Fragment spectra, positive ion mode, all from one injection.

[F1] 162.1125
162.1122; I=100 = precursor
116.1069; I=27 = C6H14NO+ (CH2O2 lost)
85.0648; I=23 = C5H9O+ (C2H7NO2 lost)
144.0655; I=15
97.0284; I=13
103.0390; I=8 = C4H7O3+ (C3H9N lost)
85.0285; I=6 = C4H5O2+ (C3H11NO lost)
115.0389; I=6
60.0808; I=5 = C3H10N+
67.0543; I=4 = C5H7+ (C2H9NO3 lost)
84.0444; I=4 = C4H6NO+ (C3H10O2 lost)
69.0335; I=3 = C4H5O+ (C3H11NO2 lost)
127.0390; I=3
96.0444; I=3 = C5H6NO+ (C2H10O2 lost)
72.0445; I=3 = C3H6NO+ (C4H10O2 lost)
60.0444; I=3 = C2H6NO+
98.0601; I=3 = C5H8NO+ (C2H8O2 lost)
98.0965; I=3 = C6H12N+ (CH2O2 + H2O lost)
102.0914; I=2 = C5H12NO+ (C2H4O2 lost)
126.0551; I=2
145.0495; I=2
116.0165; I=2
57.0698; I=1 = C4H9+
43.0178; I=1 = C2H3O+
57.0335; I=1 = C3H5O+
116.0706; I=1 = C5H10NO2+ (C2H6O lost)
95.0491; I=1 = C6H7O+ (CH9NO2 lost)
71.0491; I=1 = C4H7O+ (C3H9NO2 lost)
Identity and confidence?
Ion formula C7H16NO3+; adduct and structure open. Estimated probability 1.00. CE 30.

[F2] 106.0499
60.0444; I=100 = C2H6NO+ (CH2O2 lost)
106.0498; I=34 = precursor
88.0394; I=22 = C3H6NO2+ (H2O lost)
42.0338; I=3
70.0288; I=2
What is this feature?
[M+H]+ of C3H7NO3: SERINE, NC(CO)C(=O)O. Class: Carboxylic acids and derivatives. Estimated probability 0.92. CE 30.
Ranked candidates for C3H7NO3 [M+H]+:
SERINE, NC(CO)C(=O)O: 0.92
none of these: 0.08

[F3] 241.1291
241.1302; I=100 = precursor
178.0975; I=69 = C9H12N3O+ (CH5NO2 lost)
70.0652; I=45 = C4H8N+
126.0661; I=32 = C5H8N3O+
84.0809; I=17
196.1077; I=17 = C9H14N3O2+ (CH3NO lost)
226.8492; I=13
223.1189; I=13 = C10H15N4O2+ (H2O lost)
116.0706; I=11 = C5H10NO2+
130.0862; I=8
152.0707; I=7
226.0654; I=6
136.0873; I=4
150.1029; I=4 = C8H12N3+ (C2H5NO3 lost)
206.0927; I=4 = C10H12N3O2+ (H2O + NH3 lost)
224.1039; I=3 = C10H14N3O3+ (NH3 lost)
180.1135; I=3 = C9H14N3O+ (CH3NO2 lost)
196.0970; I=3
131.0495; I=3
112.0394; I=3
Best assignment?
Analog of N(delta)-(5-Methyl-4-oxo-2-imidazolin-2-yl)ornithine (CC1N=C(NCCCC(N)C(=O)O)NC1=O); mass difference +12.0000, +C. Likely C10H16N4O3, observed as [M+H]+. The scaffold is a hypothesis. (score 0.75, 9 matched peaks). CE 30.

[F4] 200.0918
200.0919; I=100 = precursor
136.0757; I=39 = C8H10NO+ (CH2O2 + H2O lost)
152.0707; I=16 = C8H10NO2+ (CH4O2 lost)
182.0813; I=15 = C9H12NO3+ (H2O lost)
154.0975; I=10
164.0705; I=9 = C9H10NO2+ (2 H2O lost)
154.0862; I=8 = C8H12NO2+ (CH2O2 lost)
123.0678; I=7 = C7H9NO+•
70.0652; I=5 = C4H8N+
172.0604; I=4 = C7H10NO4+ (C2H4 lost)
182.0454; I=2
124.0759; I=2 = C7H10NO+ (C2H4O3 lost)
139.0630; I=2
182.0920; I=2
154.0500; I=2 = C7H8NO3+ (C2H6O lost)
84.0808; I=2 = C5H10N+
What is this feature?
Ion formula C9H14NO4+; adduct and structure open. Estimated probability 0.98. CE 30.

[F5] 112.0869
95.0604; I=100 = C5H7N2+ (NH3 lost)
112.0869; I=91 = precursor
83.0605; I=8 = C4H7N2+ (CH3N lost)
68.0495; I=2
70.0652; I=1
Which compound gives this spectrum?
Histamine, NCCc1c[nH]cn1 or a close isomer (C5H9N3, [M+H]+). Class: Organonitrogen compounds. Estimated probability 0.93. CE 30.
Ranked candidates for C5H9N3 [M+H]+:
Histamine, NCCc1c[nH]cn1: 0.48
none of these: 0.52

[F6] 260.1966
260.1967; I=100 = precursor
144.1019; I=100 = C7H14NO2+
100.0757; I=88 = C5H10NO+
84.0808; I=71 = C5H10N+
171.1491; I=39 = C9H19N2O+ (C3H7NO2 lost)
189.0869; I=19
86.0601; I=15 = C4H8NO+
104.1069; I=9 = C5H14NO+
72.0808; I=5 = C4H10N+
129.0658; I=4
72.0444; I=3
114.0662; I=3
226.8443; I=3
185.0919; I=3
226.8490; I=3
226.8526; I=2
112.1120; I=2
86.0965; I=2
128.0534; I=2
215.1207; I=2
242.1863; I=2
105.1102; I=2
157.0970; I=2
127.0502; I=2
172.0966; I=2
117.1022; I=1
232.0803; I=1
106.1112; I=1
What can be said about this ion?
Likely formula C12H25N3O3 ([M+H]+, ion C12H26N3O3+). Class: Carboxylic acids and derivatives. Estimated probability 0.97. CE 30.
Ranked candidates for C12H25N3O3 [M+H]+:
CC(=O)NCCCNCCCCNCCC(=O)O (in silico): 0.22
none of these: 0.78

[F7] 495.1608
495.1609; I=100 = precursor
301.1184; I=95 = C16H17N2O4+
319.1289; I=33 = C16H19N2O5+
257.0920; I=11 = C14H13N2O3+
229.0972; I=10 = C13H13N2O2+
477.1507; I=8 = C22H25N2O10+ (H2O lost)
226.8487; I=6
211.0862; I=6 = C13H11N2O+
55.0181; I=5 = C3H3O+
253.0972; I=3
271.1078; I=2
283.1079; I=1
240.0891; I=1
What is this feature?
Ion formula C22H27N2O11+; adduct and structure open. Estimated probability 0.98. CE 30.

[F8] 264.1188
264.1191; I=100 = precursor
132.0767; I=97 = C4H10N3O2+
246.1087; I=26 = C9H16N3O5+ (H2O lost)
159.0764; I=20 = C6H11N2O3+
90.0550; I=19 = C3H8NO2+
120.0655; I=13 = C4H10NO3+
60.0445; I=9 = C2H6NO+
117.0658; I=5 = C4H9N2O2+
145.0609; I=5 = C5H9N2O3+
102.0549; I=5 = C4H8NO2+
226.8491; I=5
74.0601; I=4 = C3H8NO+
219.1741; I=4
73.0285; I=4 = C3H5O2+
218.1020; I=4
130.0498; I=3
177.0868; I=3
84.0445; I=2
128.0704; I=2
70.0288; I=2
144.0655; I=2
226.8538; I=2
131.0533; I=2
149.0639; I=2
85.0285; I=2
218.0846; I=2
226.8415; I=2
84.0808; I=2
Identity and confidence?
Likely formula C9H17N3O6 ([M+H]+, ion C9H18N3O6+). Class: Carboxylic acids and derivatives. Estimated probability 0.97. CE 30.
Ranked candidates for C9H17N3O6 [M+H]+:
Creatine riboside, CN(CC(=O)O)C(N)=NC1OC(CO)C(O)C1O: 0.35
none of these: 0.65

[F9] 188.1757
188.1756; I=100 = precursor
84.0809; I=96 = C5H10N+
130.0862; I=37
171.1491; I=35 = C9H19N2O+ (NH3 lost)
114.0913; I=28 = C6H12NO+ (C3H10N2 lost)
72.0808; I=23 = C4H10N+
100.0757; I=20 = C5H10NO+ (C4H12N2 lost)
85.0648; I=19 = C5H9O+
60.0808; I=18 = C3H10N+
84.0445; I=14 = C4H6NO+
112.1120; I=10 = C7H14N+ (C2H8N2O lost)
144.1131; I=10 = C6H14N3O+ (C3H8 lost)
58.0652; I=8 = C3H8N+
102.0549; I=8
183.1491; I=8
117.1022; I=8 = C5H13N2O+ (C4H9N lost)
165.1127; I=8
144.1382; I=8 = C8H18NO+ (CH4N2 lost)
142.1055; I=7
126.0912; I=7
67.0543; I=7 = C5H7+
142.0862; I=7
60.0557; I=6
97.0284; I=5
72.0444; I=4 = C3H6NO+
131.1178; I=4 = C6H15N2O+ (C3H7N lost)
143.1179; I=4
130.0498; I=4
Annotation?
Ion formula C9H22N3O+; adduct and structure open. This ion alone may not settle the call. Estimated probability 0.94. CE 30.

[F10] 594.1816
594.1816; I=100 = precursor
418.1495; I=61 = C21H24NO8+
266.1022; I=24 = C13H16NO5+
123.0440; I=16 = C7H7O2+
226.8442; I=12
220.0968; I=11 = C12H14NO3+
226.8414; I=8
128.0705; I=8 = C6H10NO2+
226.8593; I=7
163.0388; I=6 = C9H7O3+
226.8498; I=5
66.0204; I=5
165.0547; I=5 = C9H9O3+
161.0596; I=4 = C10H9O2+
163.0752; I=4 = C10H11O2+
222.1123; I=4 = C12H16NO3+
226.8536; I=4
147.0439; I=4 = C9H7O2+
247.0599; I=3 = C13H11O5+
372.1442; I=3 = C20H22NO6+
189.0543; I=3 = C11H9O3+
278.1023; I=3 = C14H16NO5+
217.0493; I=3 = C12H9O4+
226.8620; I=3
88.0393; I=3 = C3H6NO2+
400.1389; I=3 = C21H22NO7+
191.0696; I=2
84.0807; I=2
Best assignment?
Likely formula C27H31NO14 ([M+H]+, ion C27H32NO14+). Class: Flavonoids. Estimated probability 0.97. CE 30.

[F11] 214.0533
214.0531; I=100 = precursor
96.0444; I=64 = C5H6NO+
81.0336; I=49 = C5H5O+
168.0477; I=44 = C8H10NOS+ (CH2O2 lost)
73.0107; I=39 = C3H5S+
122.0600; I=15 = C7H8NO+ (C2H4O2S lost)
199.0824; I=8
196.0424; I=6 = C9H10NO2S+ (H2O lost)
95.0492; I=6 = C6H7O+
102.0549; I=4 = C4H8NO2+
168.1132; I=4
134.0601; I=4 = C8H8NO+ (CH4O2S lost)
90.0372; I=3 = C3H8NS+
56.0495; I=3 = C3H6N+
100.0215; I=3 = C4H6NS+
113.0055; I=2
100.0392; I=2
111.0551; I=2
95.0605; I=2
97.0282; I=2
94.0289; I=1
180.0653; I=1
84.0809; I=1
171.0873; I=1
74.0600; I=1
83.0605; I=1
Annotation?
Ion formula C9H12NO3S+; adduct and structure open. Class: Carboxylic acids and derivatives. Estimated probability 1.00. CE 30.

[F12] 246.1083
86.0601; I=100 = C4H8NO+
189.0870; I=52 = C7H13N2O4+ (C2H3NO lost)
143.0815; I=49 = C6H11N2O2+
246.1086; I=48 = precursor
171.0764; I=44 = C7H11N2O3+ (C2H5NO2 lost)
100.0757; I=43 = C5H10NO+
159.0763; I=26 = C6H11N2O3+ (C3H5NO2 lost)
117.1021; I=20 = C5H13N2O+
72.0809; I=9 = C4H10N+
158.0812; I=7 = C7H12NO3+ (C2H4N2O2 lost)
58.0652; I=7 = C3H8N+
130.0498; I=6 = C5H8NO3+
60.0445; I=5 = C2H6NO+
84.0809; I=5 = C5H10N+
229.0820; I=4 = C9H13N2O5+ (NH3 lost)
118.0862; I=4 = C5H12NO2+
229.1550; I=4
200.0918; I=4
68.0496; I=3
226.8493; I=2
114.0661; I=2
70.0652; I=2
60.0808; I=2
226.8548; I=2
114.0549; I=2
228.0863; I=2
228.1130; I=1
228.0985; I=1
What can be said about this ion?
Ion formula C9H16N3O5+; adduct and structure open. Estimated probability 1.00. May be an in-source fragment of F8. CE 30.

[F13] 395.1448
395.1447; I=100 = precursor
219.1126; I=68 = C12H15N2O2+
176.0705; I=33 = C10H10NO2+
58.0652; I=14 = C3H8N+
148.0392; I=8 = C8H6NO2+
162.0913; I=2
190.0860; I=2
352.1026; I=2
174.0913; I=1
148.0755; I=1
104.1069; I=1
226.8494; I=1
202.0858; I=1
226.8539; I=1
What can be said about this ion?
Likely formula C18H22N2O8 ([M+H]+, ion C18H23N2O8+). Class: Organooxygen compounds. Estimated probability 0.96. CE 30.

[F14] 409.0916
257.0444; I=100 = C14H9O5+
409.0918; I=98 = precursor
245.0441; I=9 = C13H9O5+
287.0545; I=7 = C15H11O6+
123.0441; I=4
226.8429; I=4
258.0523; I=3
229.0499; I=3
147.0441; I=3
175.1443; I=2
What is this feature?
Likely formula C22H16O8 ([M+H]+, ion C22H17O8+). Estimated probability 0.99. CE 30.
Ranked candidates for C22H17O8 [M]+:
Oc1cc(O)c2cc3c4c(c(O)cc3[o+]c2c1)CC(O)C(c1ccc(O)c(O)c1)O4: 0.14
none of these: 0.86

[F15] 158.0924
71.0492; I=100 = C4H7O+ (C2H5N3O lost)
158.0924; I=43 = precursor
71.0604; I=43 = C3H7N2+ (C3H5NO2 lost)
70.0652; I=40 = C4H8N+ (C2H4N2O2 lost)
46.0651; I=34 = C2H8N+
88.0870; I=26 = C3H10N3+ (C3H2O2 lost)
88.0758; I=24 = C4H10NO+ (C2H2N2O lost)
112.0869; I=16 = C5H10N3+ (CH2O2 lost)
127.0866; I=8
112.0584; I=7
140.0342; I=3
112.0757; I=3
102.0913; I=3
43.0542; I=3
99.0442; I=3
116.0706; I=2
112.1120; I=2
Annotation?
Ion formula C6H12N3O2+; adduct and structure open. Possibly formed in the source. Estimated probability 0.99. CE 30.

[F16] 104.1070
104.1070; I=100 = precursor
58.0652; I=46 = C3H8N+ (C2H6O lost)
86.0601; I=7
60.0809; I=6 = C3H10N+ (C2H4O lost)
87.0442; I=5
56.0495; I=2 = C3H6N+ (C2H8O lost)
Which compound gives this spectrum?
Ion formula C5H14NO+; adduct and structure open. Class: Organonitrogen compounds. Possibly formed in the source. Estimated probability 1.00. CE 30.

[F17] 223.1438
84.0808; I=100 = C5H10N+
223.1440; I=73 = precursor
94.0652; I=48 = C6H8N+
130.0862; I=32 = C6H12NO2+ (C6H7N lost)
178.1225; I=8 = C11H16NO+ (CH3NO lost)
85.0649; I=2
110.0713; I=2
67.0543; I=2
149.0233; I=1
95.0603; I=1
206.0443; I=1
86.0965; I=1
134.0272; I=1
Annotation?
Ion formula C12H19N2O2+; adduct and structure open. Class: Carboxylic acids and derivatives. Estimated probability 1.00. CE 30.

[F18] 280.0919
280.0920; I=100 = precursor
221.0184; I=65 = C5H11NaO6P+ (*CCOP(=O)([O-])OCC(O)CO)
104.1070; I=51 = C5H14NO+ choline
134.0600; I=23 = C8H8NO+
86.0965; I=12 = C5H12N+
226.8489; I=8
226.8429; I=5
84.0808; I=4 = C5H10N+
226.8566; I=3
226.8405; I=3
262.0921; I=3
226.8589; I=2
149.0231; I=1
244.0807; I=1
220.0596; I=1
132.1016; I=1
Which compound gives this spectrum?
[M+Na]+ of C8H20NO6P: Glycero-3-phosphocholine, C[N+](C)(C)CCOP(=O)([O-])OCC(O)CO. Class: Glycerophospholipids. Estimated probability 0.94. CE 30.
Ranked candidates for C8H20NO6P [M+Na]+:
Glycero-3-phosphocholine, C[N+](C)(C)CCOP(=O)([O-])OCC(O)CO: 0.94
none of these: 0.06

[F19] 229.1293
229.1294; I=100 = precursor
70.0652; I=93 = C4H8N+
114.0661; I=40 = C4H8N3O+
116.0705; I=31 = C5H10NO2+
166.0974; I=24 = C8H12N3O+ (CH5NO2 lost)
184.1080; I=7 = C8H14N3O2+ (CH3NO lost)
212.1029; I=6 = C9H14N3O3+ (NH3 lost)
211.0864; I=5
214.0735; I=5
86.0713; I=3 = C3H8N3+
138.1026; I=3
226.8488; I=3
211.1188; I=3 = C9H15N4O2+ (H2O lost)
142.0862; I=2
226.8539; I=2
72.0809; I=2
226.8452; I=2
132.0653; I=1
71.0492; I=1
201.0659; I=1
Annotation?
C9H16N4O3, [M+H]+: N(delta)-(5-Methyl-4-oxo-2-imidazolin-2-yl)ornithine or an isomer (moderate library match). CC1N=C(NCCCC(N)C(=O)O)NC1=O Ambiguous: Cc1[nH]c(NCCCC(N)C(=O)O)nc1O fits too. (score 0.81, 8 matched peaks). CE 30.

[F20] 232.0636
232.0638; I=100 = precursor
214.0531; I=54 = C9H12NO3S+ (H2O lost)
186.0583; I=20 = C8H12NO2S+ (CH2O2 lost)
168.0477; I=14 = C8H10NOS+ (CH2O2 + H2O lost)
226.8463; I=9
226.8491; I=6
88.0217; I=6 = C3H6NS+
140.0530; I=5 = C7H10NS+ (C2H4O4 lost)
128.0527; I=5 = C6H10NS+
158.0271; I=4 = C6H8NO2S+ (C3H6O2 lost)
85.0285; I=3 = C4H5O2+
56.0494; I=3 = C3H6N+
97.0285; I=2 = C5H5O2+
196.0423; I=2 = C9H10NO2S+ (2 H2O lost)
134.0272; I=2
96.0445; I=2
140.0164; I=2
Annotation?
Ion formula C9H14NO4S+; adduct and structure open. Class: Carboxylic acids and derivatives. Estimated probability 0.98. CE 30.
